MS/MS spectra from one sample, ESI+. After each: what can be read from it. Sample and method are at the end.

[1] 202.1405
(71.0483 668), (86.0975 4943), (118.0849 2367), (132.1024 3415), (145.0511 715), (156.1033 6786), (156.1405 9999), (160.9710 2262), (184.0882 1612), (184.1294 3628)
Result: Ion C10H20NO3+, likely [M+H]+ of C10H19NO3; structure open. Likely class: Carboxylic acids and derivatives. Confidence 0.98. Eluted at 13.9 min.
Peaks: 71.0483: C4H7O+; 86.0975: C5H12N+; 132.1024: C6H14NO2+ (loss of C4H6O); 156.1033: C8H14NO2+ (loss of C2H6O); 156.1405: C9H18NO+ (loss of CH2O2)

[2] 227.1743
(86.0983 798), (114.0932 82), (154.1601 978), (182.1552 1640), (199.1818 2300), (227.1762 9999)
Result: Ion C12H23N2O2+, likely [M+H]+ of C12H22N2O2; structure open. Likely class: Carboxylic acids and derivatives. Confidence 0.99. Eluted at 14.3 min.
Candidates for C12H22N2O2 [M+H]+, with the chance of each: Cyclo(L-leucyl-leucyl), CC(C)CC1NC(=O)C(CC(C)C)NC1=O (28%); Cyclo-(Leu-Ile), CCC(C)C1N=C(O)C(CC(C)C)N=C1O (14%); cyclo(L-isoleucyl-isoleucyl), CCC(C)C1NC(=O)C(C(C)CC)NC1=O (7%); none of these (51%)
Peaks: 86.0983: C5H12N+; 154.1601: C10H20N+ (loss of C2H3NO2); 182.1552: C11H20NO+ (loss of CH3NO); 199.1818: C11H23N2O+ (loss of CO); 227.1762: C12H23N2O2+ precursor

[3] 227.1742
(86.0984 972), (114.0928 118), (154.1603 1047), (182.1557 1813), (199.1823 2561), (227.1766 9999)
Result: Ion C12H23N2O2+, likely [M+H]+ of C12H22N2O2; structure open. Confidence 0.99. Eluted at 14.3 min.
Candidates for C12H22N2O2 [M+H]+, with the chance of each: Cyclo(L-leucyl-leucyl), CC(C)CC1NC(=O)C(CC(C)C)NC1=O (28%); Cyclo-(Leu-Ile), CCC(C)C1N=C(O)C(CC(C)C)N=C1O (14%); cyclo(L-isoleucyl-isoleucyl), CCC(C)C1NC(=O)C(C(C)CC)NC1=O (7%); none of these (51%)
Peaks: 86.0984: C5H12N+; 114.0928: C6H12NO+; 154.1603: C10H20N+ (loss of C2H3NO2); 182.1557: C11H20NO+ (loss of CH3NO); 199.1823: C11H23N2O+ (loss of CO); 227.1766: C12H23N2O2+ precursor

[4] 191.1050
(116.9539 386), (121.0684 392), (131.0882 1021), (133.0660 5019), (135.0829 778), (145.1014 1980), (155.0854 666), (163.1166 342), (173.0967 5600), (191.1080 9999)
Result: Ion C12H15O2+, likely [M+H]+ of C12H14O2; structure open. Confidence 0.94. Eluted at 14.5 min.
Candidates for C12H14O2 [M+H]+, with the chance of each: 1-phenylhexane-1,5-dione, CC(=O)CCCC(=O)c1ccccc1 (13%); none of these (87%)
Peaks: 133.0660: C9H9O+ (loss of C3H6O); 145.1014: C11H13+ (loss of CH2O2); 155.0854: C12H11+ (loss of 2 H2O); 173.0967: C12H13O+ (loss of H2O); 191.1080: C12H15O2+ precursor

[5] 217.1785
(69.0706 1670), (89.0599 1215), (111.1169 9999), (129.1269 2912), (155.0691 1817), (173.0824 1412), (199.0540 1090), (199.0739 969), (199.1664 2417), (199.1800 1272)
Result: Ion C12H25O3+, likely [M+H]+ of C12H24O3; structure open. Confidence 0.91. Eluted at 14.5 min.
Candidates for C12H24O3 [M+H]+, with the chance of each: CC(C)C(=O)OCC(C)(C)C(O)C(C)C (19%); 3-hydroxy-2,4,4-trimethylpentyl 2-methylpropanoate, CC(C)C(=O)OCC(C)C(O)C(C)(C)C (3%); Propanoic acid, 2-methyl-, 2-ethyl-3-hydroxyhexyl ester, CCCC(O)C(CC)COC(=O)C(C)C (3%); none of these (75%)
Peaks: 69.0706: C5H9+; 111.1169: C8H15+; 129.1269: C8H17O+ (loss of C4H8O2)

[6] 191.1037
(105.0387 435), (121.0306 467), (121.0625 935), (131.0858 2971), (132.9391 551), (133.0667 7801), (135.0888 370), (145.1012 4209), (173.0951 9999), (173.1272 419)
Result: Ion C12H15O2+, likely [M+H]+ of C12H14O2; structure open. Confidence 0.95. Eluted at 14.7 min.
Candidates for C12H14O2 [M+H]+, with the chance of each: 1-phenylhexane-1,5-dione, CC(=O)CCCC(=O)c1ccccc1 (13%); none of these (87%)
Peaks: 131.0858: C10H11+ (loss of C2H4O2); 133.0667: C9H9O+ (loss of C3H6O); 145.1012: C11H13+ (loss of CH2O2); 173.0951: C12H13O+ (loss of H2O)

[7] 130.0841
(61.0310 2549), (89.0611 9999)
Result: Composition C6H12NO2+; not identified further. Confidence 0.98. Eluted at 14.7 min.
Peaks: 89.0611: C4H9O2+ (loss of C2H3N)

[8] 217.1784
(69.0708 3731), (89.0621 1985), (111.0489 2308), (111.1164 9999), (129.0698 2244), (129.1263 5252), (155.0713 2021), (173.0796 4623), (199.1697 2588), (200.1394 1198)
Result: Ion C12H25O3+, likely [M+H]+ of C12H24O3; structure open. Confidence 0.93. Eluted at 14.8 min.
Candidates for C12H24O3 [M+H]+, with the chance of each: CC(C)C(=O)OCC(C)(C)C(O)C(C)C (20%); 3-hydroxy-2,4,4-trimethylpentyl 2-methylpropanoate, CC(C)C(=O)OCC(C)C(O)C(C)(C)C (3%); Propanoic acid, 2-methyl-, 2-ethyl-3-hydroxyhexyl ester, CCCC(O)C(CC)COC(=O)C(C)C (3%); none of these (74%)
Peaks: 69.0708: C5H9+; 111.1164: C8H15+; 129.1263: C8H17O+ (loss of C4H8O2); 199.1697: C12H23O2+ (loss of H2O)

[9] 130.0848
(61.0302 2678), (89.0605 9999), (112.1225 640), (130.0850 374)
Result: Composition C6H12NO2+; not identified further. Confidence 0.98. Eluted at 15.0 min.
Peaks: 61.0302: C2H5O2+ (loss of C4H7N); 89.0605: C4H9O2+ (loss of C2H3N)

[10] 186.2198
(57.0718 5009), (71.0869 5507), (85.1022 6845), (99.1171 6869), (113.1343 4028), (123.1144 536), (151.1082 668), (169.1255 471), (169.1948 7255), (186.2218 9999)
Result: Composition C12H28N+; not identified further. Confidence 1.00. Eluted at 15.0 min.
Peaks: 57.0718: C4H9+; 71.0869: C5H11+; 85.1022: C6H13+; 99.1171: C7H15+ (loss of C5H13N); 113.1343: C8H17+ (loss of C4H11N); 169.1948: C12H25+ (loss of NH3); 186.2218: C12H28N+ precursor

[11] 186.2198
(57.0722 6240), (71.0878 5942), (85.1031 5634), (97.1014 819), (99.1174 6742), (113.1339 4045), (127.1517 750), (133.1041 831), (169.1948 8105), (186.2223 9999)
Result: Composition C12H28N+; not identified further. Confidence 1.00. Eluted at 15.0 min.
Peaks: 85.1031: C6H13+; 97.1014: C7H13+ (loss of C5H15N); 99.1174: C7H15+ (loss of C5H13N); 113.1339: C8H17+ (loss of C4H11N); 169.1948: C12H25+ (loss of NH3); 186.2223: C12H28N+ precursor

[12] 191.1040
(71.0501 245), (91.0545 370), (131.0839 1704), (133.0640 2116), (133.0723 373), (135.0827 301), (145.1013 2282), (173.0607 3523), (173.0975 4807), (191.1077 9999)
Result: Ion C12H15O2+, likely [M+H]+ of C12H14O2; structure open. Confidence 0.95. Eluted at 15.0 min.
Candidates for C12H14O2 [M+H]+, with the chance of each: 1-phenylhexane-1,5-dione, CC(=O)CCCC(=O)c1ccccc1 (13%); none of these (87%)
Peaks: 71.0501: C4H7O+; 91.0545: C7H7+; 133.0640: C9H9O+ (loss of C3H6O); 145.1013: C11H13+ (loss of CH2O2); 173.0975: C12H13O+ (loss of H2O); 191.1077: C12H15O2+ precursor

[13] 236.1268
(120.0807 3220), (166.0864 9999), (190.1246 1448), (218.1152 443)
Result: Ion formula probably C13H18NO3+. Confidence 0.81. Eluted at 15.0 min.
Candidates for C13H17NO3 [M+H]+, with the chance of each: 2-(2-methylpropanoylamino)-3-phenylpropanoic acid, CC(C)C(=O)NC(Cc1ccccc1)C(=O)O (29%); Phe-C4:0, CCCC(=O)NC(Cc1ccccc1)C(=O)O (16%); none of these (55%)
Peaks: 120.0807: C8H10N+; 166.0864: C9H12NO2+ (loss of C4H6O); 190.1246: C12H16NO+ (loss of CH2O2)

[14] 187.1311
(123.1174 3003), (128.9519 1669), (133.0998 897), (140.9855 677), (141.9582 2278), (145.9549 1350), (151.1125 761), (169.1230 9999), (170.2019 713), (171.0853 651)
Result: Ion C10H19O3+, likely [M+H]+ of C10H18O3; structure open. Confidence 0.95. Eluted at 15.1 min.
Candidates for C10H18O3 [M+H]+, with the chance of each: 10-oxocapric acid, O=CCCCCCCCCC(=O)O (26%); 9-oxo capric acid, CC(=O)CCCCCCCC(=O)O (9%); 4-Oxodecanoic acid, CCCCCCC(=O)CCC(=O)O (6%); none of these (59%)
Peaks: 123.1174: C9H15+ (loss of CH2O2 + H2O); 151.1125: C10H15O+ (loss of 2 H2O); 169.1230: C10H17O2+ (loss of H2O)

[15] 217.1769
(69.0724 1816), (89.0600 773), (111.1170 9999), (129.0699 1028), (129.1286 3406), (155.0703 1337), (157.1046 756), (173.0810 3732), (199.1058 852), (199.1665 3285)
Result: Ion C12H25O3+, likely [M+H]+ of C12H24O3; structure open. Confidence 0.94. Eluted at 15.2 min.
Candidates for C12H24O3 [M+H]+, with the chance of each: CC(C)C(=O)OCC(C)(C)C(O)C(C)C (20%); 3-hydroxy-2,4,4-trimethylpentyl 2-methylpropanoate, CC(C)C(=O)OCC(C)C(O)C(C)(C)C (3%); Propanoic acid, 2-methyl-, 2-ethyl-3-hydroxyhexyl ester, CCCC(O)C(CC)COC(=O)C(C)C (3%); none of these (74%)
Peaks: 111.1170: C8H15+; 129.1286: C8H17O+ (loss of C4H8O2)

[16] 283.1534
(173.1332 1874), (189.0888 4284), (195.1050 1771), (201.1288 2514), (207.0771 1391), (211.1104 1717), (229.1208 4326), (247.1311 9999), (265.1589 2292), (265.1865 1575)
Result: Ion C15H23O5+, likely [M+H]+ of C15H22O5; structure open. Confidence 0.90. Eluted at 15.8 min.
Candidates for C15H22O5 [M+H]+, with the chance of each: artemisinin, CC1CCC2C(C)C(=O)OC3OC4(C)CCC1C32OO4 (25%); Hymenoxon, C=C1C(=O)OC2CC(C)C3CC(O)OC(O)C3(C)CC12 (3%); none of these (72%)
Peaks: 173.1332: C13H17+; 201.1288: C14H17O+ (loss of CH6O4); 211.1104: C15H15O+ (loss of H8O4); 229.1208: C15H17O2+ (loss of 3 H2O); 247.1311: C15H19O3+ (loss of 2 H2O)

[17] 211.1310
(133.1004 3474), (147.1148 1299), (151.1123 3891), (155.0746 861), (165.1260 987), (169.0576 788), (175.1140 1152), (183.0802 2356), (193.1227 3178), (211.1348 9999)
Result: Ion C12H19O3+, likely [M+H]+ of C12H18O3; structure open. Confidence 0.91. Eluted at 16.2 min.
Candidates for C12H18O3 [M+H]+, with the chance of each: Jasmonic acid, CCC=CCC1C(=O)CCC1CC(=O)O (10%); 2-[2-(3-methylbut-2-enyl)-3-oxocyclopentyl]acetic acid, CC(C)=CCC1C(=O)CCC1CC(=O)O (7%); Botryosphaerinone, CCC=CCC1CC(=O)CC1CC(=O)O (4%); none of these (79%)
Peaks: 133.1004: C10H13+ (loss of C2H6O3); 151.1123: C10H15O+ (loss of C2H4O2); 175.1140: C12H15O+ (loss of 2 H2O); 193.1227: C12H17O2+ (loss of H2O); 211.1348: C12H19O3+ precursor

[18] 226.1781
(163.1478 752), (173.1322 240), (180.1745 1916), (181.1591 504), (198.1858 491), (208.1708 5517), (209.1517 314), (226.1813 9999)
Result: Composition C13H24NO2+; not identified further. Confidence 0.91. Eluted at 16.2 min.
Peaks: 163.1478: C12H19+ (loss of CH5NO2); 173.1322: C13H17+ (loss of 2 H2O + NH3); 180.1745: C12H22N+ (loss of CH2O2); 181.1591: C12H21O+ (loss of CH3NO); 198.1858: C12H24NO+ (loss of CO); 208.1708: C13H22NO+ (loss of H2O); 226.1813: C13H24NO2+ precursor

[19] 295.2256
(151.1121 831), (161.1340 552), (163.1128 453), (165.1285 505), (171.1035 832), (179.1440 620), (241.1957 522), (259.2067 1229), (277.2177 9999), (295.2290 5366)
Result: Composition C18H31O3+; not identified further. Confidence 0.99. Eluted at 16.4 min.
Peaks: 151.1121: C10H15O+; 161.1340: C12H17+; 163.1128: C11H15O+; 165.1285: C11H17O+; 171.1035: C9H15O3+; 179.1440: C12H19O+; 241.1957: C18H25+ (loss of 3 H2O); 259.2067: C18H27O+ (loss of 2 H2O); 277.2177: C18H29O2+ (loss of H2O); 295.2290: C18H31O3+ precursor

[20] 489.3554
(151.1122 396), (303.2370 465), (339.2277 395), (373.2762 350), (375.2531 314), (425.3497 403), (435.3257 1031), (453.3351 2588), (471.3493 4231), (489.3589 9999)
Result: Composition C30H49O5+; not identified further. Confidence 1.00. Eluted at 16.4 min.
Peaks: 151.1122: C10H15O+; 373.2762: C24H37O3+; 375.2531: C23H35O4+; 435.3257: C30H43O2+ (loss of 3 H2O); 453.3351: C30H45O3+ (loss of 2 H2O); 471.3493: C30H47O4+ (loss of H2O); 489.3589: C30H49O5+ precursor

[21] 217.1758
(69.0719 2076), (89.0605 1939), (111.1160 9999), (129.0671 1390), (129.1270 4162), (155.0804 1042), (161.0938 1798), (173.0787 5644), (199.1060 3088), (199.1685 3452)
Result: Ion C12H25O3+, likely [M+H]+ of C12H24O3; structure open. Confidence 0.93. Eluted at 16.7 min.
Candidates for C12H24O3 [M+H]+, with the chance of each: CC(C)C(=O)OCC(C)(C)C(O)C(C)C (19%); 3-hydroxy-2,4,4-trimethylpentyl 2-methylpropanoate, CC(C)C(=O)OCC(C)C(O)C(C)(C)C (3%); Propanoic acid, 2-methyl-, 2-ethyl-3-hydroxyhexyl ester, CCCC(O)C(CC)COC(=O)C(C)C (3%); none of these (75%)
Peaks: 111.1160: C8H15+; 129.1270: C8H17O+ (loss of C4H8O2); 199.1685: C12H23O2+ (loss of H2O)

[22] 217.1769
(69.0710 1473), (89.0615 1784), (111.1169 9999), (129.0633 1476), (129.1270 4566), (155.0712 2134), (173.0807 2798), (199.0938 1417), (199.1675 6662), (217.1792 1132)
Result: Ion C12H25O3+, likely [M+H]+ of C12H24O3; structure open. Confidence 0.91. Eluted at 16.8 min.
Candidates for C12H24O3 [M+H]+, with the chance of each: CC(C)C(=O)OCC(C)(C)C(O)C(C)C (19%); 3-hydroxy-2,4,4-trimethylpentyl 2-methylpropanoate, CC(C)C(=O)OCC(C)C(O)C(C)(C)C (3%); Propanoic acid, 2-methyl-, 2-ethyl-3-hydroxyhexyl ester, CCCC(O)C(CC)COC(=O)C(C)C (3%); none of these (75%)
Peaks: 69.0710: C5H9+; 111.1169: C8H15+; 129.1270: C8H17O+ (loss of C4H8O2); 217.1792: C12H25O3+ precursor

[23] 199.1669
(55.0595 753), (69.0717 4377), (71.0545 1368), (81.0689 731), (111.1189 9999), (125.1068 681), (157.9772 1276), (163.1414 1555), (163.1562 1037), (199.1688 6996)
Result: Composition C12H23O2+; not identified further. Confidence 0.92. Eluted at 16.8 min.
Peaks: 69.0717: C5H9+; 81.0689: C6H9+; 111.1189: C8H15+ (loss of C4H8O2); 199.1688: C12H23O2+ precursor

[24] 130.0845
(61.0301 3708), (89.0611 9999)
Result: Composition C6H12NO2+; not identified further. Confidence 0.98. Eluted at 17.0 min.
Peaks: 61.0301: C2H5O2+ (loss of C4H7N); 89.0611: C4H9O2+ (loss of C2H3N)

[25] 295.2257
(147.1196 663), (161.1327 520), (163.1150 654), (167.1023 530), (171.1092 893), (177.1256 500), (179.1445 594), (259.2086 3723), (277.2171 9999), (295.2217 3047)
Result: Ion C18H31O3+, likely [M+H]+ of C18H30O3; structure open. Confidence 0.96. Eluted at 17.0 min.
Peaks: 161.1327: C12H17+; 179.1445: C12H19O+; 259.2086: C18H27O+ (loss of 2 H2O); 277.2171: C18H29O2+ (loss of H2O)

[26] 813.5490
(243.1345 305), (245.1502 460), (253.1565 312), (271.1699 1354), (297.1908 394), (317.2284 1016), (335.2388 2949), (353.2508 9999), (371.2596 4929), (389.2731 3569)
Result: Composition C48H77O10+; not identified further. Likely class: Steroids and steroid derivatives. Confidence 1.00. Eluted at 17.1 min.
Candidates for C24H38O5 [2M+H]+, with the chance of each: 7-Ketodeoxycholic acid, CC(CCC(=O)O)C1CCC2C3C(=O)CC4CC(O)CCC4(C)C3CC(O)C12C (30%); none of these (70%)
Peaks: 271.1699: C18H23O2+; 317.2284: C24H29+; 335.2388: C24H31O+; 353.2508: C24H33O2+; 371.2596: C24H35O3+; 389.2731: C24H37O4+

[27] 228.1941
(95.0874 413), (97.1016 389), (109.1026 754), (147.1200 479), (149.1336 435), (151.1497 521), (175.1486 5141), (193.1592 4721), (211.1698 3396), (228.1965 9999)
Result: Composition C13H26NO2+; not identified further. Confidence 1.00. Eluted at 17.3 min.
Peaks: 95.0874: C7H11+; 97.1016: C7H13+; 109.1026: C8H13+; 149.1336: C11H17+ (loss of C2H9NO2); 151.1497: C11H19+ (loss of C2H7NO2); 175.1486: C13H19+ (loss of 2 H2O + NH3); 193.1592: C13H21O+ (loss of H2O + NH3); 211.1698: C13H23O2+ (loss of NH3); 228.1965: C13H26NO2+ precursor

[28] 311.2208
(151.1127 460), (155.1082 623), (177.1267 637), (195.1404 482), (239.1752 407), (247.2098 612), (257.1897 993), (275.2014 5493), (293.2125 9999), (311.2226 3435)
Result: Ion C18H31O4+, likely [M+H]+ of C18H30O4; structure open. Confidence 0.77. Eluted at 17.3 min.
Peaks: 151.1127: C10H15O+; 155.1082: C9H15O2+; 177.1267: C12H17O+; 195.1404: C12H19O2+; 257.1897: C18H25O+ (loss of 3 H2O); 275.2014: C18H27O2+ (loss of 2 H2O); 293.2125: C18H29O3+ (loss of H2O); 311.2226: C18H31O4+ precursor

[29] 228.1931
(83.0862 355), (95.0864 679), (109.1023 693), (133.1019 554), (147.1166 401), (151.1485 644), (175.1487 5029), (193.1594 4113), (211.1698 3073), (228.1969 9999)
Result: Composition C13H26NO2+; not identified further. Confidence 1.00. Eluted at 17.4 min.
Peaks: 83.0862: C6H11+; 95.0864: C7H11+; 109.1023: C8H13+; 133.1019: C10H13+ (loss of C3H13NO2); 147.1166: C11H15+ (loss of C2H11NO2); 151.1485: C11H19+ (loss of C2H7NO2); 175.1487: C13H19+ (loss of 2 H2O + NH3); 193.1594: C13H21O+ (loss of H2O + NH3); 211.1698: C13H23O2+ (loss of NH3); 228.1969: C13H26NO2+ precursor

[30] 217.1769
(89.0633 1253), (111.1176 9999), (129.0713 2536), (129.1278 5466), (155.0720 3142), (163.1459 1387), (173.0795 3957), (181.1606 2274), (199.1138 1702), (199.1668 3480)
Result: Ion C12H25O3+, likely [M+H]+ of C12H24O3; structure open. Confidence 0.92. Eluted at 18.0 min.
Candidates for C12H24O3 [M+H]+, with the chance of each: CC(C)C(=O)OCC(C)(C)C(O)C(C)C (19%); 3-hydroxy-2,4,4-trimethylpentyl 2-methylpropanoate, CC(C)C(=O)OCC(C)C(O)C(C)(C)C (3%); Propanoic acid, 2-methyl-, 2-ethyl-3-hydroxyhexyl ester, CCCC(O)C(CC)COC(=O)C(C)C (3%); none of these (75%)
Peaks: 111.1176: C8H15+; 129.1278: C8H17O+ (loss of C4H8O2); 181.1606: C12H21O+ (loss of 2 H2O)

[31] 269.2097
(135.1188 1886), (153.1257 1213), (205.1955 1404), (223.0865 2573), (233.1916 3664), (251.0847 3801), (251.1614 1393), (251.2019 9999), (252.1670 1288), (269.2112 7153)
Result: Composition C16H29O3+; not identified further. Confidence 0.94. Eluted at 18.1 min.
Peaks: 135.1188: C10H15+; 205.1955: C15H25+ (loss of CH2O2 + H2O); 233.1916: C16H25O+ (loss of 2 H2O); 251.2019: C16H27O2+ (loss of H2O); 269.2112: C16H29O3+ precursor

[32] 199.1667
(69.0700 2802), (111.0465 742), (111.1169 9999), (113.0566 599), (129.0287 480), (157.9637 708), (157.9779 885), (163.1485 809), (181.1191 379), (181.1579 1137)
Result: Composition C12H23O2+; not identified further. Confidence 0.92. Eluted at 18.2 min.
Peaks: 69.0700: C5H9+; 111.1169: C8H15+ (loss of C4H8O2); 163.1485: C12H19+ (loss of 2 H2O); 181.1579: C12H21O+ (loss of H2O)

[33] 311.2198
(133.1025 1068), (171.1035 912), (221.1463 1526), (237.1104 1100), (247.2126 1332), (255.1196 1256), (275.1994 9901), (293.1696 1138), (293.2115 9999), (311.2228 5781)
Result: Ion C18H31O4+, likely [M+H]+ of C18H30O4; structure open. Confidence 0.91. Eluted at 18.3 min.
Peaks: 133.1025: C10H13+; 171.1035: C9H15O3+; 275.1994: C18H27O2+ (loss of 2 H2O); 293.2115: C18H29O3+ (loss of H2O); 311.2228: C18H31O4+ precursor

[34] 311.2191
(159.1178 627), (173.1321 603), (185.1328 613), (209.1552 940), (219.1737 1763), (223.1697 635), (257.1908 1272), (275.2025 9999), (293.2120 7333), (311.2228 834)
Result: Composition C18H31O4+; not identified further. Confidence 0.99. Eluted at 18.4 min.
Peaks: 159.1178: C12H15+; 209.1552: C13H21O2+; 219.1737: C15H23O+ (loss of C3H8O3); 223.1697: C14H23O2+ (loss of C4H8O2); 257.1908: C18H25O+ (loss of 3 H2O); 275.2025: C18H27O2+ (loss of 2 H2O); 293.2120: C18H29O3+ (loss of H2O); 311.2228: C18H31O4+ precursor

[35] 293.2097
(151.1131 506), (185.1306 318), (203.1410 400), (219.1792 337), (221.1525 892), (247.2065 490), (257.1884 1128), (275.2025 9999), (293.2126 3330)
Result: Composition C18H29O3+; not identified further. Confidence 1.00. Eluted at 18.6 min.
Peaks: 151.1131: C10H15O+; 221.1525: C14H21O2+ (loss of C4H8O); 247.2065: C17H27O+ (loss of CH2O2); 257.1884: C18H25O+ (loss of 2 H2O); 275.2025: C18H27O2+ (loss of H2O); 293.2126: C18H29O3+ precursor

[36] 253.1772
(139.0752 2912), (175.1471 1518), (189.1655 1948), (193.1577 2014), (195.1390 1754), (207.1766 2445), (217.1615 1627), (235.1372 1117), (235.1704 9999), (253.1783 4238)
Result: Ion C15H25O3+, likely [M+H]+ of C15H24O3; structure open. Confidence 0.94. Eluted at 18.7 min.
Peaks: 139.0752: C8H11O2+; 175.1471: C13H19+ (loss of C2H6O3); 189.1655: C14H21+ (loss of CH2O2 + H2O); 193.1577: C13H21O+ (loss of C2H4O2); 195.1390: C12H19O2+ (loss of C3H6O); 207.1766: C14H23O+ (loss of CH2O2); 217.1615: C15H21O+ (loss of 2 H2O); 235.1704: C15H23O2+ (loss of H2O); 253.1783: C15H25O3+ precursor

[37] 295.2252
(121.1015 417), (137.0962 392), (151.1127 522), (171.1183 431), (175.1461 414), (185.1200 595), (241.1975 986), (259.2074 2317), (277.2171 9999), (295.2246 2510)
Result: Composition C18H31O3+; not identified further. Confidence 0.99. Eluted at 18.8 min.
Peaks: 121.1015: C9H13+; 151.1127: C10H15O+; 241.1975: C18H25+ (loss of 3 H2O); 259.2074: C18H27O+ (loss of 2 H2O); 277.2171: C18H29O2+ (loss of H2O); 295.2246: C18H31O3+ precursor

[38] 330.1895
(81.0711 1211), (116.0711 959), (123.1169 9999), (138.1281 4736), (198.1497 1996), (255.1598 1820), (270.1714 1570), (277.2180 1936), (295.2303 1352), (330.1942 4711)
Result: Ion C16H28NO6+, likely [M+H]+ of C16H27NO6; structure open. Confidence 0.97. Eluted at 18.9 min.
Peaks: 81.0711: C6H9+; 116.0711: C5H10NO2+; 123.1169: C9H15+; 138.1281: C9H16N+; 198.1497: C11H20NO2+; 255.1598: C14H23O4+ (loss of C2H5NO2); 270.1714: C14H24NO4+ (loss of C2H4O2); 330.1942: C16H28NO6+ precursor

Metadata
MS platform: TripleTOF 5600
Preparation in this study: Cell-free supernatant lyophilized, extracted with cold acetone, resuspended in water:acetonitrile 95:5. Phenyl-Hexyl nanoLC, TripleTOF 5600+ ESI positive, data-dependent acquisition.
Material: culture medium
Treatment: 1 M NaCl (optimal)
Run type: medium control
Method: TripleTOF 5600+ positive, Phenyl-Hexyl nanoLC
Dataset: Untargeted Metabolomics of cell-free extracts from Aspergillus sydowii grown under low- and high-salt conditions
